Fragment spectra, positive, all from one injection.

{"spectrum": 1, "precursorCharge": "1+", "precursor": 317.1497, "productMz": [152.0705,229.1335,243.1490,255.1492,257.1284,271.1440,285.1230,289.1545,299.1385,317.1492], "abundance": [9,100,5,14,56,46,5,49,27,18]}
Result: Likely formula C17H20N2O4 ([M+H]+, ion C17H21N2O4+). Likely class: Tetrapyrroles and derivatives. Confidence 0.86. Observed at 6.2 min.
Assigned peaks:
- m/z 152.0705 C8H10NO2+
- m/z 229.1335 C14H17N2O+ (C3H4O3 lost)
- m/z 243.1490 C15H19N2O+ (C2H2O3 lost)
- m/z 255.1492 C16H19N2O+ (CH2O3 lost)
- m/z 257.1284 C15H17N2O2+ (C2H4O2 lost)
- m/z 271.1440 C16H19N2O2+ (CH2O2 lost)
- m/z 285.1230 C16H17N2O3+ (CH4O lost)
- m/z 289.1545 C16H21N2O3+ (CO lost)
- m/z 299.1385 C17H19N2O3+ (H2O lost)
- m/z 317.1492 precursor
Ranked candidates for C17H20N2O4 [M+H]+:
- CCC1=C(C)C(=O)NC1=Cc1[nH]c(C=O)c(CCC(=O)O)c1C (in silico), p=0.11
- CCC1=C(C)C(=Cc2[nH]c(C=O)c(CCC(=O)O)c2C)NC1=O (in silico), p=0.05
- not listed, p=0.84

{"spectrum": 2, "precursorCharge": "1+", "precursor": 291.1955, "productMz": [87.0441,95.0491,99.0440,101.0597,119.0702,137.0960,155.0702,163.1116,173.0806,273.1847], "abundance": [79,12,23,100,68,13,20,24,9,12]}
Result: Ion formula C18H27O3+; adduct and structure open. Confidence 1.00. Observed at 6.2 min.
Assigned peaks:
- m/z 87.0441 C4H7O2+
- m/z 95.0491 C6H7O+
- m/z 99.0440 C5H7O2+
- m/z 101.0597 C5H9O2+
- m/z 119.0702 C5H11O3+
- m/z 137.0960 C9H13O+
- m/z 155.0702 C8H11O3+
- m/z 163.1116 C11H15O+
- m/z 273.1847 C18H25O2+ (H2O lost)

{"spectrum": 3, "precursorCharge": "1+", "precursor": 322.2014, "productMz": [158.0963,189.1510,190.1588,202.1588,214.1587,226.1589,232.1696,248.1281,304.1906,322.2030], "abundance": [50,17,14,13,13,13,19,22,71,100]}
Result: Ion formula C18H28NO4+; adduct and structure open. Confidence 0.98. Observed at 6.3 min.
Assigned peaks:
- m/z 158.0963 C11H12N+
- m/z 189.1510 C13H19N+•
- m/z 190.1588 C13H20N+
- m/z 202.1588 C14H20N+
- m/z 214.1587 C15H20N+
- m/z 226.1589 C16H20N+ (C2H8O4 lost)
- m/z 232.1696 C15H22NO+ (C3H6O3 lost)
- m/z 248.1281 C14H18NO3+ (C4H10O lost)
- m/z 304.1906 C18H26NO3+ (H2O lost)
- m/z 322.2030 precursor

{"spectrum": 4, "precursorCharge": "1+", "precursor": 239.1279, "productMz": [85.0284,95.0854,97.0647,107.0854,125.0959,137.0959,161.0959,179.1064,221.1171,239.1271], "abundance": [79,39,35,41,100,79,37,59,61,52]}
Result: Likely formula C13H18O4 ([M+H]+, ion C13H19O4+). Confidence 0.96. Observed at 6.3 min.
Assigned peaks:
- m/z 85.0284 C4H5O2+
- m/z 95.0854 C7H11+
- m/z 97.0647 C6H9O+
- m/z 107.0854 C8H11+
- m/z 125.0959 C8H13O+
- m/z 137.0959 C9H13O+
- m/z 161.0959 C11H13O+ (C2H6O3 lost)
- m/z 179.1064 C11H15O2+ (C2H4O2 lost)
- m/z 221.1171 C13H17O3+ (H2O lost)
- m/z 239.1271 precursor

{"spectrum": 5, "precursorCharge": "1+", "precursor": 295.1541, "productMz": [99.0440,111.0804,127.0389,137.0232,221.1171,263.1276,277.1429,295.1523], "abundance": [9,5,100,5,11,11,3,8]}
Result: Likely formula C16H22O5 ([M+H]+, ion C16H23O5+). Confidence 0.94. Observed at 6.3 min.
Assigned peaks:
- m/z 99.0440 C5H7O2+
- m/z 111.0804 C7H11O+
- m/z 127.0389 C6H7O3+
- m/z 137.0232 C7H5O3+
- m/z 221.1171 C13H17O3+ (C3H6O2 lost)
- m/z 263.1276 C15H19O4+ (CH4O lost)
- m/z 295.1523 precursor

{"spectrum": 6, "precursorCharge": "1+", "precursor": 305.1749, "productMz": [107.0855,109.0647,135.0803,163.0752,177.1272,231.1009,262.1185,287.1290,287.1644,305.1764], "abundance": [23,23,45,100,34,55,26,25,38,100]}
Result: Ion formula C18H25O4+; adduct and structure open. Confidence 0.99. Observed at 6.3 min.
Assigned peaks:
- m/z 107.0855 C8H11+
- m/z 109.0647 C7H9O+
- m/z 135.0803 C9H11O+
- m/z 163.0752 C10H11O2+
- m/z 177.1272 C12H17O+
- m/z 231.1009 C14H15O3+ (C4H10O lost)
- m/z 287.1644 C18H23O3+ (H2O lost)
- m/z 305.1764 precursor

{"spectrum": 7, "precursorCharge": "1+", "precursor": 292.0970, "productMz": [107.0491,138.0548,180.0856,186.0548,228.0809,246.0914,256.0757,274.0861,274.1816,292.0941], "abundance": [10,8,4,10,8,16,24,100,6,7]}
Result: Likely formula C18H13NO3 ([M+H]+, ion C18H14NO3+). Confidence 0.90. Observed at 6.4 min.
Assigned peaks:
- m/z 107.0491 C7H7O+
- m/z 138.0548 C7H8NO2+
- m/z 186.0548 C11H8NO2+
- m/z 228.0809 C17H10N+ (CH2O2 + H2O lost)
- m/z 246.0914 C17H12NO+ (CH2O2 lost)
- m/z 256.0757 C18H10NO+ (2 H2O lost)
- m/z 274.0861 C18H12NO2+ (H2O lost)
- m/z 292.0941 precursor

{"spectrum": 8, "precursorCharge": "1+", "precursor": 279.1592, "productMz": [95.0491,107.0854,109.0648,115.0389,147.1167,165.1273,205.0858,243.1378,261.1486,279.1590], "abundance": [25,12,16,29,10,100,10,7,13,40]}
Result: Ion formula C16H23O4+; adduct and structure open. Confidence 0.99. Observed at 6.4 min.
Assigned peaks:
- m/z 95.0491 C6H7O+
- m/z 107.0854 C8H11+
- m/z 109.0648 C7H9O+
- m/z 115.0389 C5H7O3+
- m/z 147.1167 C11H15+
- m/z 165.1273 C11H17O+
- m/z 205.0858 C12H13O3+ (C4H10O lost)
- m/z 243.1378 C16H19O2+ (2 H2O lost)
- m/z 261.1486 C16H21O3+ (H2O lost)
- m/z 279.1590 precursor

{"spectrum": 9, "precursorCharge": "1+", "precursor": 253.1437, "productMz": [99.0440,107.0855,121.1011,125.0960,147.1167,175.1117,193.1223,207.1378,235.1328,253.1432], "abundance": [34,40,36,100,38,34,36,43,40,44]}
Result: Ion formula C14H21O4+; adduct and structure open. Confidence 1.00. Observed at 6.4 min.
Assigned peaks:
- m/z 99.0440 C5H7O2+
- m/z 107.0855 C8H11+
- m/z 125.0960 C8H13O+
- m/z 147.1167 C11H15+
- m/z 175.1117 C12H15O+ (C2H6O3 lost)
- m/z 193.1223 C12H17O2+ (C2H4O2 lost)
- m/z 207.1378 C13H19O2+ (CH2O2 lost)
- m/z 235.1328 C14H19O3+ (H2O lost)
- m/z 253.1432 precursor

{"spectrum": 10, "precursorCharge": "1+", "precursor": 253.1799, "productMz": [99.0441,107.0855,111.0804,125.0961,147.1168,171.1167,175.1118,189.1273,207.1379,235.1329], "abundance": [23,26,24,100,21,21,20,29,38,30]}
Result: Ion formula C15H25O3+; adduct and structure open. Confidence 1.00. Observed at 6.4 min.
Assigned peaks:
- m/z 99.0441 C5H7O2+
- m/z 107.0855 C8H11+
- m/z 111.0804 C7H11O+
- m/z 125.0961 C8H13O+
- m/z 147.1168 C11H15+
- m/z 171.1167 C13H15+ (C2H10O3 lost)
- m/z 175.1118 C12H15O+ (C3H10O2 lost)
- m/z 189.1273 C13H17O+ (C2H8O2 lost)
- m/z 207.1379 C13H19O2+ (C2H6O lost)

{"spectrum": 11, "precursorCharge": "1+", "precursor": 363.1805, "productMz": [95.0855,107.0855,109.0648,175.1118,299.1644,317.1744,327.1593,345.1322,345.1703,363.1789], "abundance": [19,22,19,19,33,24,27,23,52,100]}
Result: Ion formula C20H27O6+; adduct and structure open. Confidence 1.00. Observed at 6.4 min.
Assigned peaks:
- m/z 95.0855 C7H11+
- m/z 107.0855 C8H11+
- m/z 109.0648 C7H9O+
- m/z 175.1118 C12H15O+
- m/z 299.1644 C19H23O3+ (CH2O2 + H2O lost)
- m/z 317.1744 C19H25O4+ (CH2O2 lost)
- m/z 327.1593 C20H23O4+ (2 H2O lost)
- m/z 345.1703 C20H25O5+ (H2O lost)
- m/z 363.1789 precursor

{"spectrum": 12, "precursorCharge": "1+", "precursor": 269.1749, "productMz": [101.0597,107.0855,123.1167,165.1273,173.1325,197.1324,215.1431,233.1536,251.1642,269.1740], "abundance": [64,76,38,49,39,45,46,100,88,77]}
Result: Ion formula C15H25O4+; adduct and structure open. Confidence 1.00. Observed at 6.4 min.
Assigned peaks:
- m/z 101.0597 C5H9O2+
- m/z 107.0855 C8H11+
- m/z 123.1167 C9H15+
- m/z 165.1273 C11H17O+
- m/z 173.1325 C13H17+ (C2H8O4 lost)
- m/z 197.1324 C15H17+ (H8O4 lost)
- m/z 215.1431 C15H19O+ (3 H2O lost)
- m/z 233.1536 C15H21O2+ (2 H2O lost)
- m/z 251.1642 C15H23O3+ (H2O lost)
- m/z 269.1740 precursor

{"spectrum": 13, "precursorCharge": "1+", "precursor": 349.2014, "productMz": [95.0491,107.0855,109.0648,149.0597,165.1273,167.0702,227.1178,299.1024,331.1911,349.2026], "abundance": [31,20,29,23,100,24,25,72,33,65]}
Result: Ion formula C20H29O5+; adduct and structure open. Confidence 1.00. Observed at 6.4 min.
Assigned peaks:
- m/z 95.0491 C6H7O+
- m/z 107.0855 C8H11+
- m/z 109.0648 C7H9O+
- m/z 149.0597 C9H9O2+
- m/z 165.1273 C11H17O+
- m/z 167.0702 C9H11O3+
- m/z 331.1911 C20H27O4+ (H2O lost)
- m/z 349.2026 precursor

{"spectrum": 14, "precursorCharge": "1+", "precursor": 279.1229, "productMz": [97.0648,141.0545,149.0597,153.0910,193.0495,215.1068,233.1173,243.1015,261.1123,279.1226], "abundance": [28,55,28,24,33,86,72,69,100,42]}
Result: Ion formula C15H19O5+; adduct and structure open. Confidence 1.00. Observed at 6.4 min.
Assigned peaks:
- m/z 97.0648 C6H9O+
- m/z 141.0545 C7H9O3+
- m/z 149.0597 C9H9O2+
- m/z 153.0910 C9H13O2+
- m/z 193.0495 C10H9O4+ (C5H10O lost)
- m/z 215.1068 C14H15O2+ (CH2O2 + H2O lost)
- m/z 233.1173 C14H17O3+ (CH2O2 lost)
- m/z 243.1015 C15H15O3+ (2 H2O lost)
- m/z 261.1123 C15H17O4+ (H2O lost)
- m/z 279.1226 precursor

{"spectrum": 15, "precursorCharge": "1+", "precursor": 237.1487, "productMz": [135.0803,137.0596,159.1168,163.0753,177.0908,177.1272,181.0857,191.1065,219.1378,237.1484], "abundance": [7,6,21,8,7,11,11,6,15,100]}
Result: Ion formula C14H21O3+; adduct and structure open. Confidence 1.00. Observed at 6.5 min.
Assigned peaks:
- m/z 135.0803 C9H11O+
- m/z 137.0596 C8H9O2+
- m/z 159.1168 C12H15+ (C2H6O3 lost)
- m/z 163.0753 C10H11O2+ (C4H10O lost)
- m/z 177.0908 C11H13O2+ (C3H8O lost)
- m/z 177.1272 C12H17O+ (C2H4O2 lost)
- m/z 181.0857 C10H13O3+ (C4H8 lost)
- m/z 191.1065 C12H15O2+ (C2H6O lost)
- m/z 219.1378 C14H19O2+ (H2O lost)
- m/z 237.1484 precursor

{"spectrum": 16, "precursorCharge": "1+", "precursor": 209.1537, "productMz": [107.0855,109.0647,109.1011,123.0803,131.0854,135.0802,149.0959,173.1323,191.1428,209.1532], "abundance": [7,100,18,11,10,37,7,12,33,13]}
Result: Ion formula C13H21O2+; adduct and structure open. Confidence 1.00. Observed at 6.5 min.
Assigned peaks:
- m/z 107.0855 C8H11+
- m/z 109.0647 C7H9O+
- m/z 109.1011 C8H13+
- m/z 123.0803 C8H11O+ (C5H10O lost)
- m/z 131.0854 C10H11+ (C3H10O2 lost)
- m/z 135.0802 C9H11O+ (C4H10O lost)
- m/z 149.0959 C10H13O+ (C3H8O lost)
- m/z 173.1323 C13H17+ (2 H2O lost)
- m/z 191.1428 C13H19O+ (H2O lost)
- m/z 209.1532 precursor

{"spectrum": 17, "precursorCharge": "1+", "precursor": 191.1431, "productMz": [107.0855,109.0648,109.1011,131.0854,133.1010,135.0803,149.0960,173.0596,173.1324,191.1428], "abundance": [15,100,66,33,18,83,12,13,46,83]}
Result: Ion formula C13H19O+; adduct and structure open. Confidence 1.00. Observed at 6.5 min.
Assigned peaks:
- m/z 107.0855 C8H11+ (C5H8O lost)
- m/z 109.0648 C7H9O+ (C6H10 lost)
- m/z 109.1011 C8H13+ (C5H6O lost)
- m/z 131.0854 C10H11+ (C3H8O lost)
- m/z 133.1010 C10H13+ (C3H6O lost)
- m/z 135.0803 C9H11O+ (C4H8 lost)
- m/z 149.0960 C10H13O+ (C3H6 lost)
- m/z 173.1324 C13H17+ (H2O lost)
- m/z 191.1428 precursor

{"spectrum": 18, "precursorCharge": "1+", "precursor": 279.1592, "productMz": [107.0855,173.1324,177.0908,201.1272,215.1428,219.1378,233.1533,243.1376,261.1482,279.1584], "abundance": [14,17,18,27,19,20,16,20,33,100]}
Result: Level 3: related to the [M+H]+ ion of Rupestonic acid, C=C(C(=O)O)C1CCC(C)C2CC(=O)C(C)=C2C1, with +CH2O (+30.0106 Da). (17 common, 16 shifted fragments) That gives C16H22O4 ([M+H]+). The formula is firmer than the structure. Observed at 6.5 min.
Assigned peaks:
- m/z 107.0855 C8H11+
- m/z 177.0908 C11H13O2+
- m/z 201.1272 C14H17O+ (C2H6O3 lost)
- m/z 215.1428 C15H19O+ (CH2O2 + H2O lost)
- m/z 219.1378 C14H19O2+ (C2H4O2 lost)
- m/z 233.1533 C15H21O2+ (CH2O2 lost)
- m/z 243.1376 C16H19O2+ (2 H2O lost)
- m/z 261.1482 C16H21O3+ (H2O lost)
- m/z 279.1584 precursor

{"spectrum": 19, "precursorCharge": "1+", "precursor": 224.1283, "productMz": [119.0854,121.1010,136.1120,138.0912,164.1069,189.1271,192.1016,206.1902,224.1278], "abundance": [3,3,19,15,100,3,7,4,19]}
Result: Ion formula C12H18NO3+; adduct and structure open. Confidence 1.00. Observed at 6.5 min.
Assigned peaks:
- m/z 136.1120 C9H14N+ (C3H4O3 lost)
- m/z 138.0912 C8H12NO+ (C4H6O2 lost)
- m/z 164.1069 C10H14NO+ (C2H4O2 lost)
- m/z 192.1016 C11H14NO2+ (CH4O lost)
- m/z 224.1278 precursor

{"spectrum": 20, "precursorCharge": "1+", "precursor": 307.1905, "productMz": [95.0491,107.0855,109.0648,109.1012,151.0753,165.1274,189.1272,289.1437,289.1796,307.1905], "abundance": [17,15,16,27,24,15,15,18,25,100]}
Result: Ion formula C18H27O4+; adduct and structure open. Confidence 1.00. Observed at 6.5 min.
Assigned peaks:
- m/z 95.0491 C6H7O+
- m/z 107.0855 C8H11+
- m/z 109.0648 C7H9O+
- m/z 109.1012 C8H13+
- m/z 151.0753 C9H11O2+
- m/z 165.1274 C11H17O+
- m/z 189.1272 C13H17O+
- m/z 289.1796 C18H25O3+ (H2O lost)
- m/z 307.1905 precursor

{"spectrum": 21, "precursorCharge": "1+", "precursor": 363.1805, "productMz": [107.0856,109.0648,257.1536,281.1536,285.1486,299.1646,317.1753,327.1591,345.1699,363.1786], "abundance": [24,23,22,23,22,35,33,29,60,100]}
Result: Likely formula C20H26O6 ([M+H]+, ion C20H27O6+). Confidence 0.87. Observed at 6.5 min.
Assigned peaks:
- m/z 107.0856 C8H11+
- m/z 109.0648 C7H9O+
- m/z 257.1536 C17H21O2+
- m/z 281.1536 C19H21O2+ (CH6O4 lost)
- m/z 285.1486 C18H21O3+ (C2H6O3 lost)
- m/z 299.1646 C19H23O3+ (CH2O2 + H2O lost)
- m/z 317.1753 C19H25O4+ (CH2O2 lost)
- m/z 327.1591 C20H23O4+ (2 H2O lost)
- m/z 345.1699 C20H25O5+ (H2O lost)
- m/z 363.1786 precursor

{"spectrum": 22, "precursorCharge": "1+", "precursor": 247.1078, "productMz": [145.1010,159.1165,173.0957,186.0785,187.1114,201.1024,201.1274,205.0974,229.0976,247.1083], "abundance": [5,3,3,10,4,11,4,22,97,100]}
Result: Likely formula C13H14N2O3 ([M+H]+, ion C13H15N2O3+). Confidence 0.98. Observed at 6.5 min.
Assigned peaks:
- m/z 145.1010 C11H13+
- m/z 186.0785 C11H10N2O+•
- m/z 201.1024 C12H13N2O+ (CH2O2 lost)
- m/z 205.0974 C11H13N2O2+ (C2H2O lost)
- m/z 229.0976 C13H13N2O2+ (H2O lost)
- m/z 247.1083 precursor

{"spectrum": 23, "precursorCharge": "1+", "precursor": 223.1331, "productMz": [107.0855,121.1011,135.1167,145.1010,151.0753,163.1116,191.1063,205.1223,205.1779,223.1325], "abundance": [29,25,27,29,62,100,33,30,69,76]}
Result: Ion formula C13H19O3+; adduct and structure open. Confidence 1.00. Observed at 6.5 min.
Assigned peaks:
- m/z 107.0855 C8H11+
- m/z 135.1167 C10H15+ (C3H4O3 lost)
- m/z 145.1010 C11H13+ (C2H6O3 lost)
- m/z 151.0753 C9H11O2+ (C4H8O lost)
- m/z 163.1116 C11H15O+ (C2H4O2 lost)
- m/z 191.1063 C12H15O2+ (CH4O lost)
- m/z 205.1223 C13H17O2+ (H2O lost)
- m/z 223.1325 precursor

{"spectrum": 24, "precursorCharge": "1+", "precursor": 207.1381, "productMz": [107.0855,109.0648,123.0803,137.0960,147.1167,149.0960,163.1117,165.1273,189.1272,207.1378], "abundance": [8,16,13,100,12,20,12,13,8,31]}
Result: Ion formula C13H19O2+; adduct and structure open. Confidence 0.99. Observed at 6.5 min.
Assigned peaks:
- m/z 107.0855 C8H11+
- m/z 109.0648 C7H9O+ (C6H10O lost)
- m/z 123.0803 C8H11O+ (C5H8O lost)
- m/z 137.0960 C9H13O+ (C4H6O lost)
- m/z 147.1167 C11H15+ (C2H4O2 lost)
- m/z 149.0960 C10H13O+ (C3H6O lost)
- m/z 163.1117 C11H15O+ (C2H4O lost)
- m/z 165.1273 C11H17O+ (C2H2O lost)
- m/z 189.1272 C13H17O+ (H2O lost)
- m/z 207.1378 precursor

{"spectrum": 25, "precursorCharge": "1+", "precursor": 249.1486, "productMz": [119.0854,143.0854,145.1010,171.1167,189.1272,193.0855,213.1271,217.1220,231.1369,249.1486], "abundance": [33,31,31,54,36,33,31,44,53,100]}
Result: Ion formula C15H21O3+; adduct and structure open. Confidence 1.00. Observed at 6.6 min.
Assigned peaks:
- m/z 119.0854 C9H11+
- m/z 143.0854 C11H11+
- m/z 145.1010 C11H13+
- m/z 171.1167 C13H15+ (C2H6O3 lost)
- m/z 189.1272 C13H17O+ (C2H4O2 lost)
- m/z 193.0855 C11H13O3+ (C4H8 lost)
- m/z 213.1271 C15H17O+ (2 H2O lost)
- m/z 217.1220 C14H17O2+ (CH4O lost)
- m/z 231.1369 C15H19O2+ (H2O lost)
- m/z 249.1486 precursor

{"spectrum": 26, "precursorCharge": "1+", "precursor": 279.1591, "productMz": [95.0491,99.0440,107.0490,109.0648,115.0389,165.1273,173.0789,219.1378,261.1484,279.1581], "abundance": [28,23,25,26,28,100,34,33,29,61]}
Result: Ion formula C16H23O4+; adduct and structure open. Confidence 0.99. Observed at 6.6 min.
Assigned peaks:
- m/z 95.0491 C6H7O+
- m/z 99.0440 C5H7O2+
- m/z 107.0490 C7H7O+
- m/z 109.0648 C7H9O+
- m/z 115.0389 C5H7O3+
- m/z 165.1273 C11H17O+
- m/z 219.1378 C14H19O2+ (C2H4O2 lost)
- m/z 261.1484 C16H21O3+ (H2O lost)
- m/z 279.1581 precursor

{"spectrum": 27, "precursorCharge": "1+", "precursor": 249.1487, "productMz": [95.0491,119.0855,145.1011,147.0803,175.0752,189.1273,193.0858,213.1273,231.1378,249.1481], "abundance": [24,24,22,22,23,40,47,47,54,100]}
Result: Likely formula C15H20O3 ([M+H]+, ion C15H21O3+). Confidence 0.88. Observed at 6.7 min.
Assigned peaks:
- m/z 95.0491 C6H7O+
- m/z 119.0855 C9H11+
- m/z 145.1011 C11H13+
- m/z 147.0803 C10H11O+
- m/z 175.0752 C11H11O2+ (C4H10O lost)
- m/z 189.1273 C13H17O+ (C2H4O2 lost)
- m/z 193.0858 C11H13O3+ (C4H8 lost)
- m/z 213.1273 C15H17O+ (2 H2O lost)
- m/z 231.1378 C15H19O2+ (H2O lost)
- m/z 249.1481 precursor

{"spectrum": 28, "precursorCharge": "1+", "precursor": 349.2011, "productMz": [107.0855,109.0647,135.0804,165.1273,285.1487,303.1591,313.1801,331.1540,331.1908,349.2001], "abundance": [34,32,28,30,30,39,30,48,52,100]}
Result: Ion formula C20H29O5+; adduct and structure open. Confidence 1.00. Observed at 6.7 min.
Assigned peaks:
- m/z 107.0855 C8H11+
- m/z 109.0647 C7H9O+
- m/z 135.0804 C9H11O+
- m/z 165.1273 C11H17O+
- m/z 285.1487 C18H21O3+ (C2H8O2 lost)
- m/z 303.1591 C18H23O4+ (C2H6O lost)
- m/z 313.1801 C20H25O3+ (2 H2O lost)
- m/z 331.1908 C20H27O4+ (H2O lost)
- m/z 349.2001 precursor

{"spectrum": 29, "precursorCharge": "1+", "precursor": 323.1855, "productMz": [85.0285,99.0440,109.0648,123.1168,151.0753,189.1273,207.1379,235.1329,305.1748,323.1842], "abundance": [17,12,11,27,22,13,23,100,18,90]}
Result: Ion formula C18H27O5+; adduct and structure open. Confidence 0.97. Observed at 6.7 min.
Assigned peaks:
- m/z 85.0285 C4H5O2+
- m/z 99.0440 C5H7O2+
- m/z 109.0648 C7H9O+
- m/z 123.1168 C9H15+
- m/z 151.0753 C9H11O2+
- m/z 189.1273 C13H17O+
- m/z 207.1379 C13H19O2+
- m/z 235.1329 C14H19O3+ (C4H8O2 lost)
- m/z 305.1748 C18H25O4+ (H2O lost)
- m/z 323.1842 precursor

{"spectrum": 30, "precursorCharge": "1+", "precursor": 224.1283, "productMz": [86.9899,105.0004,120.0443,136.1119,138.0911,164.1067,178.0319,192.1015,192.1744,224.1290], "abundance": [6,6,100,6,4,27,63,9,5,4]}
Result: Ion formula C12H18NO3+; adduct and structure open. Confidence 0.96. Observed at 6.7 min.
Assigned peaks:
- m/z 120.0443 C7H6NO+
- m/z 136.1119 C9H14N+ (C3H4O3 lost)
- m/z 138.0911 C8H12NO+ (C4H6O2 lost)
- m/z 164.1067 C10H14NO+ (C2H4O2 lost)
- m/z 192.1015 C11H14NO2+ (CH4O lost)
- m/z 224.1290 precursor

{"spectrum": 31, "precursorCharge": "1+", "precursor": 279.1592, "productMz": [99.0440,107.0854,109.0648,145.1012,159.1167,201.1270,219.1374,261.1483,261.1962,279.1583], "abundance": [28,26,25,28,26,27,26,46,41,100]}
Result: Ion formula C16H23O4+; adduct and structure open. Confidence 0.99. Observed at 6.7 min.
Assigned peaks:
- m/z 99.0440 C5H7O2+
- m/z 107.0854 C8H11+
- m/z 109.0648 C7H9O+
- m/z 145.1012 C11H13+
- m/z 159.1167 C12H15+
- m/z 201.1270 C14H17O+ (C2H6O3 lost)
- m/z 219.1374 C14H19O2+ (C2H4O2 lost)
- m/z 261.1483 C16H21O3+ (H2O lost)
- m/z 279.1583 precursor

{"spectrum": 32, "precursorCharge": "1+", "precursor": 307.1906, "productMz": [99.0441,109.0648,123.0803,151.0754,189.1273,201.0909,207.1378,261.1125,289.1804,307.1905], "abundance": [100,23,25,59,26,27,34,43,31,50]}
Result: Ion formula C18H27O4+; adduct and structure open. Confidence 0.99. Observed at 6.7 min.
Assigned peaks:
- m/z 99.0441 C5H7O2+
- m/z 109.0648 C7H9O+
- m/z 123.0803 C8H11O+
- m/z 151.0754 C9H11O2+
- m/z 189.1273 C13H17O+
- m/z 207.1378 C13H19O2+
- m/z 289.1804 C18H25O3+ (H2O lost)
- m/z 307.1905 precursor

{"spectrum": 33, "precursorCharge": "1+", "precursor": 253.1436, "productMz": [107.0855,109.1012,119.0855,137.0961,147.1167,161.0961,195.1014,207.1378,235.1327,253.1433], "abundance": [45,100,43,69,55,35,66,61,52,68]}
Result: Ion formula C14H21O4+; adduct and structure open. Confidence 1.00. Observed at 6.8 min.
Assigned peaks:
- m/z 107.0855 C8H11+
- m/z 109.1012 C8H13+
- m/z 119.0855 C9H11+
- m/z 137.0961 C9H13O+
- m/z 147.1167 C11H15+
- m/z 161.0961 C11H13O+ (C3H8O3 lost)
- m/z 195.1014 C11H15O3+ (C3H6O lost)
- m/z 207.1378 C13H19O2+ (CH2O2 lost)
- m/z 235.1327 C14H19O3+ (H2O lost)
- m/z 253.1433 precursor

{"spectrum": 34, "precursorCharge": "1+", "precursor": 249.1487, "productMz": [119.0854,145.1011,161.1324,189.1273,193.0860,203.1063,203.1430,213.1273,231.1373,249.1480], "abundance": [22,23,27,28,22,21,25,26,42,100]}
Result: Ion formula C15H21O3+; adduct and structure open. Confidence 1.00. Observed at 6.8 min.
Assigned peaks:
- m/z 119.0854 C9H11+
- m/z 145.1011 C11H13+
- m/z 161.1324 C12H17+ (C3H4O3 lost)
- m/z 189.1273 C13H17O+ (C2H4O2 lost)
- m/z 193.0860 C11H13O3+ (C4H8 lost)
- m/z 203.1063 C13H15O2+ (C2H6O lost)
- m/z 203.1430 C14H19O+ (CH2O2 lost)
- m/z 213.1273 C15H17O+ (2 H2O lost)
- m/z 231.1373 C15H19O2+ (H2O lost)
- m/z 249.1480 precursor

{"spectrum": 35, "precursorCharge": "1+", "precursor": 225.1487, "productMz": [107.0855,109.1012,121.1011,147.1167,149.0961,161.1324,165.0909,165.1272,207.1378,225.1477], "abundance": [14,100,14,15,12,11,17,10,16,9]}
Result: Ion formula C13H21O3+; adduct and structure open. Confidence 1.00. Observed at 6.8 min.
Assigned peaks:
- m/z 107.0855 C8H11+
- m/z 109.1012 C8H13+
- m/z 147.1167 C11H15+ (C2H6O3 lost)
- m/z 149.0961 C10H13O+ (C3H8O2 lost)
- m/z 161.1324 C12H17+ (CH2O2 + H2O lost)
- m/z 165.0909 C10H13O2+ (C3H8O lost)
- m/z 165.1272 C11H17O+ (C2H4O2 lost)
- m/z 207.1378 C13H19O2+ (H2O lost)
- m/z 225.1477 precursor

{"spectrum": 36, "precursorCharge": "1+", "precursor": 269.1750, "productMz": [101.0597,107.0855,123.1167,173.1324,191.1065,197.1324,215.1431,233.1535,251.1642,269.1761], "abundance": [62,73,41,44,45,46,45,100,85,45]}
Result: Ion formula C15H25O4+; adduct and structure open. Confidence 1.00. Observed at 6.8 min.
Assigned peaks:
- m/z 101.0597 C5H9O2+
- m/z 107.0855 C8H11+
- m/z 123.1167 C9H15+
- m/z 173.1324 C13H17+ (C2H8O4 lost)
- m/z 191.1065 C12H15O2+ (C3H10O2 lost)
- m/z 197.1324 C15H17+ (H8O4 lost)
- m/z 215.1431 C15H19O+ (3 H2O lost)
- m/z 233.1535 C15H21O2+ (2 H2O lost)
- m/z 251.1642 C15H23O3+ (H2O lost)
- m/z 269.1761 precursor

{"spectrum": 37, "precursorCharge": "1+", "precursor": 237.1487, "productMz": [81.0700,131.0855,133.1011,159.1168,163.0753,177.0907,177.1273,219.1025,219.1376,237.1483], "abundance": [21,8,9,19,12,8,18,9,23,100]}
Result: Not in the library, but it fragments like parthenolide (C=C1C(=O)OC2C1CCC(C)=CCCC1(C)OC21) offset by -12.0000 = -C. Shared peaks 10, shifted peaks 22. Ion C14H21O3+, neutral C14H20O3. The link is tentative. Observed at 6.8 min.
Assigned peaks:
- m/z 81.0700 C6H9+
- m/z 131.0855 C10H11+
- m/z 133.1011 C10H13+
- m/z 159.1168 C12H15+ (C2H6O3 lost)
- m/z 163.0753 C10H11O2+ (C4H10O lost)
- m/z 177.0907 C11H13O2+ (C3H8O lost)
- m/z 177.1273 C12H17O+ (C2H4O2 lost)
- m/z 219.1376 C14H19O2+ (H2O lost)
- m/z 237.1483 precursor

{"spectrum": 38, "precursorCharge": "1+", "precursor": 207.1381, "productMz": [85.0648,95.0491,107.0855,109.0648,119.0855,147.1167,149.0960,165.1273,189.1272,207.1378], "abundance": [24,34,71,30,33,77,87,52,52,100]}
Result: Ion formula C13H19O2+; adduct and structure open. Confidence 1.00. Observed at 6.8 min.
Assigned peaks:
- m/z 85.0648 C5H9O+
- m/z 95.0491 C6H7O+
- m/z 107.0855 C8H11+
- m/z 109.0648 C7H9O+ (C6H10O lost)
- m/z 119.0855 C9H11+ (C4H8O2 lost)
- m/z 147.1167 C11H15+ (C2H4O2 lost)
- m/z 149.0960 C10H13O+ (C3H6O lost)
- m/z 165.1273 C11H17O+ (C2H2O lost)
- m/z 189.1272 C13H17O+ (H2O lost)
- m/z 207.1378 precursor

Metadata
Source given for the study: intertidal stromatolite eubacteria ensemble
MS platform: Q Exactive
Sample metadata: site: S10; setting: stromatolite barrage pool; method: C18 reverse phase, positive ESI, Q Exactive; material: pool water (dissolved organic matter)
Title: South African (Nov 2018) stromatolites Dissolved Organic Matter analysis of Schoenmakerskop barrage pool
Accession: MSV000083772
